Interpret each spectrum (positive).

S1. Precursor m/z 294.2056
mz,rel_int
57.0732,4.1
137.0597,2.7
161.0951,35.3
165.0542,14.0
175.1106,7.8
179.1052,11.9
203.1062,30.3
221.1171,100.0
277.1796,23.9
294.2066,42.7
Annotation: The ion is C17H28NO3+. Class: Benzene and substituted derivatives. Observed at 0.9 min.
Annotated peaks: 161.0951 C11H13O+; 165.0542 C9H9O3+; 175.1106 C12H15O+; 221.1171 C13H17O3+ (loss of C4H11N); 277.1796 C17H25O3+ (loss of NH3); 294.2066 precursor

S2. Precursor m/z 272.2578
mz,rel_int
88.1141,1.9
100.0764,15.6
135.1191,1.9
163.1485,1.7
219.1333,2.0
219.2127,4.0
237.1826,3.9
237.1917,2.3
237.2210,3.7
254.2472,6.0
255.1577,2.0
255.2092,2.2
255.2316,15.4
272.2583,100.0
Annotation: The ion is C16H34NO2+. Observed at 0.9 min.
Annotated peaks: 100.0764 C5H10NO+; 237.2210 C16H29O+ (loss of H2O + NH3); 254.2472 C16H32NO+ (loss of H2O); 255.2316 C16H31O2+ (loss of NH3); 272.2583 precursor

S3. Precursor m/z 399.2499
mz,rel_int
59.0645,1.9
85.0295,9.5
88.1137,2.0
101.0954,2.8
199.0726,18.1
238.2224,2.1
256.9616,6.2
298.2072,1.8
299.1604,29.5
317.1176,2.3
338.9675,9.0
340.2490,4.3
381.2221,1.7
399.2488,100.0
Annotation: [M+H]+ of C18H39O7P: Tri(butoxyethyl)phosphate, CCCCOCCOP(=O)(OCCOCCCC)OCCOCCCC, or an isomer much like it. Class: Organic phosphoric acids and derivatives. Observed at 1.1 min.
Annotated peaks: 101.0954 C6H13O+; 199.0726 C6H16O5P+; 299.1604 C12H28O6P+; 399.2488 precursor
Possible structures for C18H39O7P [M+H]+ (probability): 0.46 Tri(butoxyethyl)phosphate, CCCCOCCOP(=O)(OCCOCCCC)OCCOCCCC; 0.54 something else

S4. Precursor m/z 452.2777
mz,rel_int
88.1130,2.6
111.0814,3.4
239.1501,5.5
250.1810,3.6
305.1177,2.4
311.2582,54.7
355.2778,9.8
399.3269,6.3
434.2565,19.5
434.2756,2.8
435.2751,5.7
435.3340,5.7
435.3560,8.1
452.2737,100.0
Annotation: LPE 16:1, C21H42NO7P, [M+H]+; lysophosphatidylethanolamine by its class-specific fragments. Double-bond position and branching are not determined. Observed at 1.2 min.
Annotated peaks: 88.1130 C5H14N+; 239.1501 C13H21NO3+•; 311.2582 C19H35O3+; 452.2737 precursor

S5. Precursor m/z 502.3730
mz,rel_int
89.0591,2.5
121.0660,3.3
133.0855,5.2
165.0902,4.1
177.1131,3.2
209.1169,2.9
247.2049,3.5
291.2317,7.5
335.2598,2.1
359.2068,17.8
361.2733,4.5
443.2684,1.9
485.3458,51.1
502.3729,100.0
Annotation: C27H52NO7+; most likely C27H48O7 as [M+NH4]+. No structure assigned. Class: Benzene and substituted derivatives. Observed at 1.5 min.
Annotated peaks: 165.0902 C10H13O2+; 209.1169 C12H17O3+; 247.2049 C17H27O+; 359.2068 C18H31O7+; 485.3458 C27H49O7+ (loss of NH3); 502.3729 precursor
Possible structures for C27H48O7 [M+NH4]+ (probability): 0.13 CCCCCCC(C)(C)c1ccc(OCCOCCOCCOCCOCCOCCO)cc1; 0.12 CCCCCCCCCc1ccc(OCCOCCOCCOCCOCCOCCO)cc1; 0.75 something else

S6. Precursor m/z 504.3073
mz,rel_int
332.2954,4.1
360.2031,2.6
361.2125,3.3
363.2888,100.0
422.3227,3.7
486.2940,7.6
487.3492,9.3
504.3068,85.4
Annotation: Fragments are those of a lysophosphatidylethanolamine. Mass fits LPE 20:3, C25H46NO7P, as [M+H]+. Observed at 1.5 min.
Annotated peaks: 332.2954 C22H38NO+; 363.2888 C23H39O3+; 486.2940 C25H45NO6P+ (loss of H2O); 504.3068 precursor

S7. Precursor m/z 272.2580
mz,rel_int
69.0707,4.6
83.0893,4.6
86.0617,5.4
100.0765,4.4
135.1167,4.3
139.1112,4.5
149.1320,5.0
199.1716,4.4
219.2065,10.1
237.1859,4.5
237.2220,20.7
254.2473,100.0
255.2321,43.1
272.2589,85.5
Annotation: Best ion formula, uncertain: C16H34NO2+. Observed at 1.8 min.
Annotated peaks: 69.0707 C5H9+; 100.0765 C5H10NO+; 135.1167 C10H15+; 139.1112 C9H15O+; 149.1320 C11H17+; 237.2220 C16H29O+ (loss of H2O + NH3); 254.2473 C16H32NO+ (loss of H2O); 255.2321 C16H31O2+ (loss of NH3); 272.2589 precursor

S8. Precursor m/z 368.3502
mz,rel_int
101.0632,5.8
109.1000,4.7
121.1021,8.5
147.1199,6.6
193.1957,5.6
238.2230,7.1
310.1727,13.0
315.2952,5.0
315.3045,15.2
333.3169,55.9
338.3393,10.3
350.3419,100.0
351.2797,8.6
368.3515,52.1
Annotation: The ion is C23H46NO2+. Observed at 2.2 min.
Annotated peaks: 109.1000 C8H13+; 193.1957 C14H25+; 315.3045 C23H39+ (loss of 2 H2O + NH3); 338.3393 C22H44NO+ (loss of CH2O); 350.3419 C23H44NO+ (loss of H2O); 368.3515 precursor

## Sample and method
Organism or sample type: Homo sapiens
Study design: Glioblastoma stem-like cells (GSC 8-11) were transduced with lentiviral shRNA against ACADM (two hairpins) or a scrambled control to see how lipid levels change when ACADM is knocked down. Each sample was split into four replicates for lipidomics.
Sample metadata: material: cultured cells; genotype: ACADM knockdown (shACADM4); strain: GSC 8-11
Study: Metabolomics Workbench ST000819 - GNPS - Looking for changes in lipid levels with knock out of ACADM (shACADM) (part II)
